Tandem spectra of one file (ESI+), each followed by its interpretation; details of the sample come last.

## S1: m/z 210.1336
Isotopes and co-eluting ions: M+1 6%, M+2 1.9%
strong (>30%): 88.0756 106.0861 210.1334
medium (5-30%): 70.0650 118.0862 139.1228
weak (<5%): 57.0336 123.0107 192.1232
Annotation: The ion is C8H20NO5+. Eluted at 4.9 min. Collision energy 40.
Peaks: m/z 57.0336 C3H5O+ (loss of C5H15NO4); m/z 70.0650 C4H8N+ (loss of C4H12O5); m/z 88.0756 C4H10NO+ (loss of C4H10O4); m/z 106.0861 C4H12NO2+ (loss of C4H8O3); m/z 118.0862 C5H12NO2+ (loss of C3H8O3); m/z 192.1232 C8H18NO4+ (loss of H2O); m/z 210.1334 C8H20NO5+ (precursor)

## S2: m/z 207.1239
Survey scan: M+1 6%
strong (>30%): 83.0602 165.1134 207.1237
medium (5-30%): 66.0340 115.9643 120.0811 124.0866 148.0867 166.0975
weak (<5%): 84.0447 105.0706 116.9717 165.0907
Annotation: The ion is C10H15N4O+. Eluted at 4.9 min. Collision energy 40.
Peaks: m/z 66.0340 C4H4N+ (loss of C6H11N3O); m/z 83.0602 C4H7N2+ (loss of C6H8N2O); m/z 84.0447 C4H6NO+ (loss of C6H9N3); m/z 120.0811 C8H10N+ (loss of C2H5N3O); m/z 124.0866 C6H10N3+ (loss of C4H5NO); m/z 148.0867 C8H10N3+ (loss of C2H5NO); m/z 165.1134 C8H13N4+ (loss of C2H2O); m/z 166.0975 C8H12N3O+ (loss of C2H3N); m/z 207.1237 C10H15N4O+ (precursor)

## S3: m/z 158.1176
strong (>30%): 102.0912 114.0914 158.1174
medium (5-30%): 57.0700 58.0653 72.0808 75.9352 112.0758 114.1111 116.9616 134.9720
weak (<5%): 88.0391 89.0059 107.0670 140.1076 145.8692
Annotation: The ion is C8H16NO2+. Eluted at 4.9 min. Collision energy 40.
Peaks: m/z 57.0700 C4H9+ (loss of C4H7NO2); m/z 58.0653 C3H8N+ (loss of C5H8O2); m/z 72.0808 C4H10N+ (loss of C4H6O2); m/z 88.0391 C3H6NO2+ (loss of C5H10); m/z 102.0912 C5H12NO+ (loss of C3H4O); m/z 112.0758 C6H10NO+ (loss of C2H6O); m/z 114.0914 C6H12NO+ (loss of C2H4O); m/z 140.1076 C8H14NO+ (loss of H2O); m/z 158.1174 C8H16NO2+ (precursor)

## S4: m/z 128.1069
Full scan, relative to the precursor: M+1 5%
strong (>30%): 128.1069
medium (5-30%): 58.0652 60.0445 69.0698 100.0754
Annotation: The ion is C7H14NO+. Eluted at 4.9 min. Collision energy 40.
Peaks: m/z 58.0652 C3H8N+ (loss of C4H6O); m/z 60.0445 C2H6NO+ (loss of C5H8); m/z 69.0698 C5H9+ (loss of C2H5NO); m/z 100.0754 C5H10NO+ (loss of C2H4); m/z 128.1069 C7H14NO+ (precursor)
Ranked candidates for C7H13NO [M+H]+: N-cyclopentylacetamide, CC(=O)NC1CCCC1: 0.17; 2,4,4-trimethyl-5,6-dihydro-1,3-oxazine, CC1=NC(C)(C)CCO1: 0.04; something else: 0.79

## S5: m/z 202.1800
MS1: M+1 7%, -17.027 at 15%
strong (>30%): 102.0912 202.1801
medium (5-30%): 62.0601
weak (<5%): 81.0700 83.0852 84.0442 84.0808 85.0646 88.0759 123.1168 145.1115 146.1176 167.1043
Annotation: Level 2: 4-Hydroxy-1-(2-hydroxyethyl)-2,2,6,6-tetramethylpiperidine | C11H23NO2 | [M+H]+ | C1(C)(C)CC(O)CC(C)(C)N1CCO. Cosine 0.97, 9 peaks. Eluted at 4.9 min. Collision energy 40.
Peaks: m/z 62.0601 C2H8NO+ (loss of C9H16O); m/z 81.0700 C6H9+ (loss of C5H15NO2); m/z 83.0852 C6H11+ (loss of C5H13NO2); m/z 84.0808 C5H10N+ tetrahydropyridinium (piperidine type); m/z 85.0646 C5H9O+ (loss of C6H15NO); m/z 88.0759 C4H10NO+ (loss of C7H14O); m/z 102.0912 C5H12NO+ (loss of C6H12O); m/z 123.1168 C9H15+ (loss of C2H9NO2); m/z 146.1176 C7H16NO2+ (loss of C4H8); m/z 202.1801 C11H24NO2+ (precursor)

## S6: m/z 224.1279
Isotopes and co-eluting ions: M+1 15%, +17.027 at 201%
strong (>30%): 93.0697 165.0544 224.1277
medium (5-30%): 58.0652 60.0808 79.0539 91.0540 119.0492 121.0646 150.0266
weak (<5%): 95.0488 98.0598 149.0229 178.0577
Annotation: The ion is C12H18NO3+. Eluted at 4.9 min. Collision energy 40.
Peaks: m/z 58.0652 C3H8N+ (loss of C9H10O3); m/z 60.0808 C3H10N+ (loss of C9H8O3); m/z 79.0539 C6H7+ (loss of C6H11NO3); m/z 91.0540 C7H7+ (loss of C5H11NO3); m/z 93.0697 C7H9+ (loss of C5H9NO3); m/z 95.0488 C6H7O+ (loss of C6H11NO2); m/z 98.0598 C5H8NO+ (loss of C7H10O2); m/z 119.0492 C8H7O+ (loss of C4H11NO2); m/z 121.0646 C8H9O+ (loss of C4H9NO2); m/z 165.0544 C9H9O3+ (loss of C3H9N); m/z 224.1277 C12H18NO3+ (precursor)
Ranked candidates for C12H18NO3 [M]+: tyrosine betaine, C[N+](C)(C)C(Cc1ccc(O)cc1)C(=O)O: 0.10; C[N+](C)(C)CC(OC(=O)O)c1ccccc1 (in silico): 0.05; something else: 0.85

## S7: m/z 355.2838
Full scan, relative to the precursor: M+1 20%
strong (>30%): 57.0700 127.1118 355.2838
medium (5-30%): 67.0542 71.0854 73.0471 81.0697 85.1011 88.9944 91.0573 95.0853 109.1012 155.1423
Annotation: The ion is C21H39O4+. May be an in-source fragment. Eluted at 4.9 min. Collision energy 40.
Peaks: m/z 57.0700 C4H9+; m/z 67.0542 C5H7+; m/z 71.0854 C5H11+; m/z 81.0697 C6H9+; m/z 85.1011 C6H13+; m/z 95.0853 C7H11+; m/z 109.1012 C8H13+; m/z 127.1118 C8H15O+; m/z 155.1423 C10H19O+; m/z 355.2838 C21H39O4+ (precursor)

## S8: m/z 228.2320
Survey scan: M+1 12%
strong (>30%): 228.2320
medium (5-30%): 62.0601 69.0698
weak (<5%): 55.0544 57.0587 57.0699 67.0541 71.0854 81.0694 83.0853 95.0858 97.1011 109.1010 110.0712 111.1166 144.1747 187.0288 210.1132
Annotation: Likely formula C14H29NO ([M+H]+, ion C14H30NO+). Eluted at 4.9 min. Collision energy 40.
Peaks: m/z 55.0544 C4H7+ (loss of C10H23NO); m/z 57.0699 C4H9+ (loss of C10H21NO); m/z 62.0601 C2H8NO+ (loss of C12H22); m/z 67.0541 C5H7+ (loss of C9H23NO); m/z 69.0698 C5H9+ (loss of C9H21NO); m/z 71.0854 C5H11+ (loss of C9H19NO); m/z 81.0694 C6H9+ (loss of C8H21NO); m/z 83.0853 C6H11+ (loss of C8H19NO); m/z 95.0858 C7H11+ (loss of C7H19NO); m/z 97.1011 C7H13+ (loss of C7H17NO); m/z 109.1010 C8H13+ (loss of C6H17NO); m/z 111.1166 C8H15+ (loss of C6H15NO); m/z 144.1747 C9H22N+ (loss of C5H8O); m/z 228.2320 C14H30NO+ (precursor)

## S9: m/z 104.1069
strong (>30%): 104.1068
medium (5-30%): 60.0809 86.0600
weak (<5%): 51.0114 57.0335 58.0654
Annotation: The ion is C5H14NO+. May be an in-source fragment. Eluted at 4.9 min. Collision energy 40.
Peaks: m/z 57.0335 C3H5O+ (loss of C2H9N); m/z 58.0654 C3H8N+ (loss of C2H6O); m/z 60.0809 C3H10N+ (loss of C2H4O); m/z 104.1068 C5H14NO+ (precursor)

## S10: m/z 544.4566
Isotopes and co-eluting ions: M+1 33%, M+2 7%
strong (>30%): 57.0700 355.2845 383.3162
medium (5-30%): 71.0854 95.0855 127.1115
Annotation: Likely formula C31H58O6 ([M+NH4]+, ion C31H62NO6+). Eluted at 4.9 min. Collision energy 40.
Peaks: m/z 57.0700 C4H9+; m/z 71.0854 C5H11+; m/z 95.0855 C7H11+; m/z 127.1115 C8H15O+; m/z 355.2845 C21H39O4+ (loss of C10H23NO2); m/z 383.3162 C23H43O4+ (loss of C8H19NO2)

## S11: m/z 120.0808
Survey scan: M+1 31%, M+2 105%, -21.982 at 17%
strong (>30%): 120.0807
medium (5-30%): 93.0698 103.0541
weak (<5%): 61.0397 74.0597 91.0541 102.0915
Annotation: Not annotated. Eluted at 4.9 min. Collision energy 40.

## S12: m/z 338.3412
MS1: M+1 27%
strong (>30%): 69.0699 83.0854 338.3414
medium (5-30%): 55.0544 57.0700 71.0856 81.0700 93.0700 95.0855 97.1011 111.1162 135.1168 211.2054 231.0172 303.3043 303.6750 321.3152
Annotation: [M+H]+ of C22H43NO. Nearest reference: FA 22:1 amide; the fit is partial. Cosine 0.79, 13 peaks. Eluted at 4.9 min. Collision energy 40.
Peaks: m/z 55.0544 C4H7+; m/z 57.0700 C4H9+; m/z 69.0699 C5H9+; m/z 71.0856 C5H11+; m/z 81.0700 C6H9+; m/z 83.0854 C6H11+; m/z 93.0700 C7H9+; m/z 95.0855 C7H11+; m/z 97.1011 C7H13+; m/z 111.1162 C8H15+; m/z 135.1168 C10H15+; m/z 303.3043 C22H39+ (loss of H2O + NH3); m/z 321.3152 C22H41O+ (loss of NH3); m/z 338.3414 C22H44NO+ (precursor)

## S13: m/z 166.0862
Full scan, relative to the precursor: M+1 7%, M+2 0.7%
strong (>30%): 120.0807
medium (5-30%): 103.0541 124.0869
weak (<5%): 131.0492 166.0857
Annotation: Phenylalanine, C9H11NO2, [M+H]+, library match (level 2). SMILES NC(Cc1ccccc1)C(=O)O. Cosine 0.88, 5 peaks. Eluted at 4.9 min. Collision energy 40.
Peaks: m/z 103.0541 C8H7+ (loss of CH5NO2); m/z 120.0807 C8H10N+ (loss of CH2O2); m/z 131.0492 C9H7O+ (loss of H2O + NH3); m/z 166.0857 C9H12NO2+ (precursor)

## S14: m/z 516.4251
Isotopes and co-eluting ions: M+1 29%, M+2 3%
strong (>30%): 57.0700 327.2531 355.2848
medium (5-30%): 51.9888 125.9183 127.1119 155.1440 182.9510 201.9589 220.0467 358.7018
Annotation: Likely formula C29H54O6 ([M+NH4]+, ion C29H58NO6+). Eluted at 4.9 min. Collision energy 40.
Peaks: m/z 57.0700 C4H9+; m/z 127.1119 C8H15O+; m/z 327.2531 C19H35O4+ (loss of C10H23NO2); m/z 355.2848 C21H39O4+ (loss of C8H19NO2)

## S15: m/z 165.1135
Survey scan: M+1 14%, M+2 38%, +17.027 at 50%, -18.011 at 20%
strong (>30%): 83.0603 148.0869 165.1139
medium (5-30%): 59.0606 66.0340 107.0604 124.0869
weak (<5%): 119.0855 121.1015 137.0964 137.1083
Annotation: The ion is C8H13N4+. Eluted at 4.9 min. Collision energy 40.
Peaks: m/z 59.0606 C2H7N2+ (loss of C6H6N2); m/z 66.0340 C4H4N+ (loss of C4H9N3); m/z 83.0603 C4H7N2+ (loss of C4H6N2); m/z 107.0604 C6H7N2+ (loss of C2H6N2); m/z 124.0869 C6H10N3+ (loss of C2H3N); m/z 148.0869 C8H10N3+ (loss of NH3); m/z 165.1139 C8H13N4+ (precursor)

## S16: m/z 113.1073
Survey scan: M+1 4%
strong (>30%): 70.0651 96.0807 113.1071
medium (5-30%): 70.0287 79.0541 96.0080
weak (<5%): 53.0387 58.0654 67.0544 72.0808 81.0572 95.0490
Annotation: The ion is C6H13N2+. Eluted at 5.0 min. Collision energy 40.
Peaks: m/z 70.0651 C4H8N+ (loss of C2H5N); m/z 96.0807 C6H10N+ (loss of NH3); m/z 113.1071 C6H13N2+ (precursor)

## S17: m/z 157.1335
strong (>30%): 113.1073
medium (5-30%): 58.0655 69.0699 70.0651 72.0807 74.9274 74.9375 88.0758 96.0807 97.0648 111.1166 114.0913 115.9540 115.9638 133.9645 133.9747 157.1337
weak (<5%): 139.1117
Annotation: The ion is C8H17N2O+. Eluted at 5.0 min. Collision energy 40.
Peaks: m/z 58.0655 C3H8N+ (loss of C5H9NO); m/z 69.0699 C5H9+ (loss of C3H8N2O); m/z 70.0651 C4H8N+ (loss of C4H9NO); m/z 72.0807 C4H10N+ (loss of C4H7NO); m/z 88.0758 C4H10NO+ (loss of C4H7N); m/z 96.0807 C6H10N+ (loss of C2H7NO); m/z 97.0648 C6H9O+ (loss of C2H8N2); m/z 113.1073 C6H13N2+ (loss of C2H4O); m/z 114.0913 C6H12NO+ (loss of C2H5N); m/z 157.1337 C8H17N2O+ (precursor)

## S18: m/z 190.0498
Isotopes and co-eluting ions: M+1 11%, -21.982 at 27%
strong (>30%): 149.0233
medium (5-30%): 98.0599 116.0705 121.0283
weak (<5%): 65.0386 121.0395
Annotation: Ion formula probably C10H8NO3+. Eluted at 5.0 min. Collision energy 40.
Peaks: m/z 121.0283 C7H5O2+ (loss of C3H3NO); m/z 149.0233 C8H5O3+ (loss of C2H3N)

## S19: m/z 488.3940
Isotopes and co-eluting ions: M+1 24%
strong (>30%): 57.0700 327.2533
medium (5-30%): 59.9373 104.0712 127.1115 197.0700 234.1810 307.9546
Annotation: Ion formula probably C27H54NO6+. Eluted at 5.0 min. Collision energy 40.
Peaks: m/z 57.0700 C4H9+; m/z 127.1115 C8H15O+; m/z 327.2533 C19H35O4+ (loss of C8H19NO2)

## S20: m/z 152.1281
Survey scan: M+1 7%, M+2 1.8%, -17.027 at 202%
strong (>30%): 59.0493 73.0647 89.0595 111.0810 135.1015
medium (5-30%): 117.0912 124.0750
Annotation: Likely formula C6H14O3 ([M+NH4]+, ion C6H18NO3+). Eluted at 5.0 min. Collision energy 40.
Peaks: m/z 59.0493 C3H7O+ (loss of C3H11NO2); m/z 73.0647 C4H9O+ (loss of C2H9NO2); m/z 89.0595 C4H9O2+ (loss of C2H9NO); m/z 117.0912 C6H13O2+ (loss of H2O + NH3); m/z 135.1015 C6H15O3+ (loss of NH3)
Ranked candidates for C6H14O3 [M+NH4]+: 2-(2-Ethoxyethoxy)ethanol, CCOCCOCCO: 0.32; 3-(3-hydroxypropoxy)propan-1-ol, OCCCOCCCO: 0.03; something else: 0.65

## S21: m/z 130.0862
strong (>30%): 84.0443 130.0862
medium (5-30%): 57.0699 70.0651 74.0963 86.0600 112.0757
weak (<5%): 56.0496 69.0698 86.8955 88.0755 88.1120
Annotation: Likely formula C6H11NO2 ([M+H]+, ion C6H12NO2+). Eluted at 5.0 min. Collision energy 40.
Peaks: m/z 57.0699 C4H9+ (loss of C2H3NO2); m/z 70.0651 C4H8N+ (loss of C2H4O2); m/z 74.0963 C4H12N+ (loss of C2O2); m/z 84.0443 C4H6NO+ (loss of C2H6O); m/z 86.0600 C4H8NO+ (loss of C2H4O); m/z 112.0757 C6H10NO+ (loss of H2O); m/z 130.0862 C6H12NO2+ (precursor)

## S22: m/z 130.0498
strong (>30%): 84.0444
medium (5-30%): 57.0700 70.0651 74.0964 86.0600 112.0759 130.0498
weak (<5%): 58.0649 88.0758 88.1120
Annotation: The ion is C5H8NO3+. May be an in-source fragment. Eluted at 5.0 min. Collision energy 40.
Peaks: m/z 84.0444 C4H6NO+ (loss of CH2O2); m/z 86.0600 C4H8NO+ (loss of CO2); m/z 130.0498 C5H8NO3+ (precursor)

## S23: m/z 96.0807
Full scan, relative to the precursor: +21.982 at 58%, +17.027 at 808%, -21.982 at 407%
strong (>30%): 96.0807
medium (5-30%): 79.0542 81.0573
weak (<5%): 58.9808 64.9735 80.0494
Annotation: The ion is C6H10N+. Eluted at 5.0 min. Collision energy 40.
Peaks: m/z 79.0542 C6H7+ (loss of NH3); m/z 80.0494 C5H6N+ (loss of CH4); m/z 96.0807 C6H10N+ (precursor)

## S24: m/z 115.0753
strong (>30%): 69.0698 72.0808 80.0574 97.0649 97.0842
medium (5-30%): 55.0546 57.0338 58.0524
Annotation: Likely formula C6H10O2 ([M+H]+, ion C6H11O2+). Eluted at 5.0 min. Collision energy 40.
Peaks: m/z 55.0546 C4H7+ (loss of C2H4O2); m/z 57.0338 C3H5O+ (loss of C3H6O); m/z 69.0698 C5H9+ (loss of CH2O2); m/z 97.0649 C6H9O+ (loss of H2O)
Ranked candidates for C6H10O2 [M+H]+: Caprolactone, O=C1CCCCCO1: 0.25; Hexane-2,5-dione, CC(=O)CCC(C)=O: 0.04; Gamma-Caprolactone, CCC1CCC(=O)O1: 0.04; 3,4-hexanedione, CCC(=O)C(=O)CC: 0.04; something else: 0.63

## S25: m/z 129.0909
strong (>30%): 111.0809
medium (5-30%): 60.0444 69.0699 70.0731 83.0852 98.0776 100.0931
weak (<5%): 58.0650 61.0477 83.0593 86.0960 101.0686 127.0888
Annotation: Likely formula C7H12O2 ([M+H]+, ion C7H13O2+). Eluted at 5.0 min. Collision energy 40.
Peaks: m/z 69.0699 C5H9+ (loss of C2H4O2); m/z 83.0852 C6H11+ (loss of CH2O2); m/z 111.0809 C7H11O+ (loss of H2O)
Ranked candidates for C7H12O2 [M+H]+: 5-propyloxolan-2-one, CCCC1CCC(=O)O1: 0.20; 2,6-Heptanedione, CC(=O)CCCC(C)=O: 0.12; 4-Heptenoic acid, CCC=CCCC(=O)O: 0.10; Heptan-2,5-dione, CCC(=O)CCC(C)=O: 0.03; something else: 0.55

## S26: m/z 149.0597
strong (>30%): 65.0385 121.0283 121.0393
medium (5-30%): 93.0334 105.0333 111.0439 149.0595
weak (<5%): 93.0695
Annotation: The ion is C9H9O2+. Eluted at 5.0 min. Collision energy 40.
Peaks: m/z 65.0385 C5H5+ (loss of C4H4O2); m/z 93.0334 C6H5O+ (loss of C3H4O); m/z 105.0333 C7H5O+ (loss of C2H4O); m/z 111.0439 C6H7O2+ (loss of C3H2); m/z 121.0283 C7H5O2+ (loss of C2H4); m/z 149.0595 C9H9O2+ (precursor)
Ranked candidates for C9H10O3 [M+H-H2O]+: Ethyl salicylate, CCOC(=O)c1ccccc1O: 0.20; 2-Ethoxybenzoic acid, CCOc1ccccc1C(=O)O: 0.03; something else: 0.77

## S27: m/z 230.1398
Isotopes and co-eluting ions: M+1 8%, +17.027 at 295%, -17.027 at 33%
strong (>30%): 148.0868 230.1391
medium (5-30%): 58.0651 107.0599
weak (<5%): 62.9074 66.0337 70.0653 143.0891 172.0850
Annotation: Ion formula probably C12H16N5+. Eluted at 5.0 min. Collision energy 40.
Peaks: m/z 58.0651 C3H8N+ (loss of C9H8N4); m/z 66.0337 C4H4N+ (loss of C8H12N4); m/z 70.0653 C4H8N+ (loss of C8H8N4); m/z 107.0599 C6H7N2+ (loss of C6H9N3); m/z 148.0868 C8H10N3+ (loss of C4H6N2); m/z 230.1391 C12H16N5+ (precursor)

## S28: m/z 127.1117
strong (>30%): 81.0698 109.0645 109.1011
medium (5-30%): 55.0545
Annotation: The ion is C8H15O+. May be an in-source fragment. Eluted at 5.0 min. Collision energy 40.
Peaks: m/z 55.0545 C4H7+ (loss of C4H8O); m/z 81.0698 C6H9+ (loss of C2H6O); m/z 109.1011 C8H13+ (loss of H2O)

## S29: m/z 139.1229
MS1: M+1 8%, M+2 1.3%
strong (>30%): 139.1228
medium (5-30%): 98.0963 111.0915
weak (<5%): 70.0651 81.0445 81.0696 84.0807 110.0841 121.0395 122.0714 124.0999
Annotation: The ion is C8H15N2+. Eluted at 5.0 min. Collision energy 40.
Peaks: m/z 70.0651 C4H8N+ (loss of C4H7N); m/z 81.0445 C4H5N2+ (loss of C4H10); m/z 81.0696 C6H9+ (loss of C2H6N2); m/z 84.0807 C5H10N+ (loss of C3H5N); m/z 98.0963 C6H12N+ (loss of C2H3N); m/z 111.0915 C6H11N2+ (loss of C2H4); m/z 139.1228 C8H15N2+ (precursor)

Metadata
MS platform: Thermo Q Exactive HF-X Orbitrap
Run type: pooled QC
Method: data-dependent MS/MS, positive mode
Sample: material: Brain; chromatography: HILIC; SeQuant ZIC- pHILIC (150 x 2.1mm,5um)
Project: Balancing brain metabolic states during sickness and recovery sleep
